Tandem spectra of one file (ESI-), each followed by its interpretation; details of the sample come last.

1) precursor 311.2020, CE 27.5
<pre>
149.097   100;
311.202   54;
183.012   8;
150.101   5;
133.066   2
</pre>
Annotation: Ion C21H27O2-, likely [M-H]- of C21H28O2; structure open. Estimated probability 1.00.
Possible structures for C21H28O2 [M-H]- (probability): 13% 4-tert-butyl-2-[(5-tert-butyl-2-hydroxyphenyl)methyl]phenol, CC(C)(C)c1ccc(O)c(Cc2cc(C(C)(C)C)ccc2O)c1; 9% Cc1ccc(C(C)C)c(O)c1Cc1c(C)ccc(C(C)C)c1O; 5% 2-tert-butyl-6-[(3-tert-butyl-2-hydroxyphenyl)methyl]phenol, CC(C)(C)c1cccc(Cc2cccc(C(C)(C)C)c2O)c1O; 4% 4-butan-2-yl-2-[(5-butan-2-yl-2-hydroxyphenyl)methyl]phenol, CCC(C)c1ccc(O)c(Cc2cc(C(C)CC)ccc2O)c1; 3% Cc1cc(Cc2cc(C)c(C(C)C)cc2O)c(O)cc1C(C)C; 66% none of these
Annotated peaks: m/z 149.097 C10H13O-; m/z 311.202 precursor

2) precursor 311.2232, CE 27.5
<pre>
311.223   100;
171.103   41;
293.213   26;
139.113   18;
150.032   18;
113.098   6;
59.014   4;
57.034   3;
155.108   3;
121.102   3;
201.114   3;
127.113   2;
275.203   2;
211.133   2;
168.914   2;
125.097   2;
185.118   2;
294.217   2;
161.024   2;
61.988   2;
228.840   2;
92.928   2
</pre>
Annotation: The ion is C18H31O4-. Estimated probability 1.00.
Annotated peaks: m/z 57.034 C3H5O-; m/z 59.014 C2H3O2-; m/z 113.098 C7H13O-; m/z 121.102 C9H13-; m/z 125.097 C8H13O-; m/z 127.113 C8H15O-; m/z 139.113 C9H15O-; m/z 155.108 C9H15O2-; m/z 171.103 C9H15O3-; m/z 185.118 C10H17O3-; m/z 201.114 C10H17O4-; m/z 211.133 C12H19O3-; m/z 275.203 C18H27O2- (loss of 2 H2O); m/z 293.213 C18H29O3- (loss of H2O); m/z 311.223 precursor

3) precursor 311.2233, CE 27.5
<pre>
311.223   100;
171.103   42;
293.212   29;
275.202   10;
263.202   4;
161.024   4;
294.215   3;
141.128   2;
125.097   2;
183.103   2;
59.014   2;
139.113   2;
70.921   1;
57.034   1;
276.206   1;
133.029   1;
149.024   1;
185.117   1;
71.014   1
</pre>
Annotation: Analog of FA 18:2;O; mass difference +15.9949, +O. 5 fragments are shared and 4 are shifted. Likely C18H32O4, observed as [M-H]-. Reads as an extra oxygen (hydroxylated or oxidized form). The scaffold is a hypothesis. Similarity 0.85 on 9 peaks.
Annotated peaks: m/z 125.097 C8H13O-; m/z 139.113 C9H15O-; m/z 141.128 C9H17O-; m/z 171.103 C9H15O3-; m/z 183.103 C10H15O3-; m/z 275.202 C18H27O2- (loss of 2 H2O); m/z 293.212 C18H29O3- (loss of H2O); m/z 311.223 precursor

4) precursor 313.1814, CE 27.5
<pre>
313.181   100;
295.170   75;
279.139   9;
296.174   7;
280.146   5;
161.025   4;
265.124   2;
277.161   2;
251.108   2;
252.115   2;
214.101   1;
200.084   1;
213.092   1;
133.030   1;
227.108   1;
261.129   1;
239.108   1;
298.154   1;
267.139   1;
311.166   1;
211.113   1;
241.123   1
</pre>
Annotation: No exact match. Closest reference: 7,11-dihydroxy ferruginol, CC(C)c1cc2c(c(O)c1O)C1(C)CCCC(C)(C)C1CC2O ([M-H]- 317.2122), shifted by -4.0313 (-H4). 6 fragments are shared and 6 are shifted. Ion C20H25O3-, neutral C20H26O3. The scaffold is a hypothesis. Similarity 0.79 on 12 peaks.
Annotated peaks: m/z 213.092 C14H13O2-; m/z 241.123 C16H17O2- (loss of C4H8O); m/z 251.108 C17H15O2- (loss of C3H10O); m/z 265.124 C18H17O2- (loss of C2H8O); m/z 267.139 C18H19O2- (loss of C2H6O); m/z 279.139 C19H19O2- (loss of CH6O); m/z 295.170 C20H23O2- (loss of H2O); m/z 313.181 precursor

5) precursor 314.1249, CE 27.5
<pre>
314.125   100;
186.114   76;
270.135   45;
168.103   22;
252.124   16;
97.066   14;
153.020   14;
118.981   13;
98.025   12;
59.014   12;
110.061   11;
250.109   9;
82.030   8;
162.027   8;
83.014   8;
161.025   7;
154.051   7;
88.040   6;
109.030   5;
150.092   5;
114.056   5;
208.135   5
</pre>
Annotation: Ion C14H20NO7-, likely [M-H]- of C14H21NO7; structure open. Estimated probability 0.98.
Annotated peaks: m/z 59.014 C2H3O2-; m/z 82.030 C4H4NO-; m/z 83.014 C4H3O2-; m/z 88.040 C3H6NO2-; m/z 97.066 C6H9O-; m/z 98.025 C4H4NO2-; m/z 109.030 C6H5O2-; m/z 110.061 C6H8NO-; m/z 114.056 C5H8NO2-; m/z 150.092 C9H12NO-; m/z 153.020 C7H5O4-; m/z 154.051 C7H8NO3-; m/z 161.025 C9H5O3-; m/z 168.103 C9H14NO2-; m/z 186.114 C9H16NO3-; m/z 208.135 C12H18NO2-; m/z 250.109 C13H16NO4- (loss of CH2O2 + H2O); m/z 252.124 C13H18NO4- (loss of CH2O3); m/z 270.135 C13H20NO5- (loss of CO2); m/z 314.125 precursor
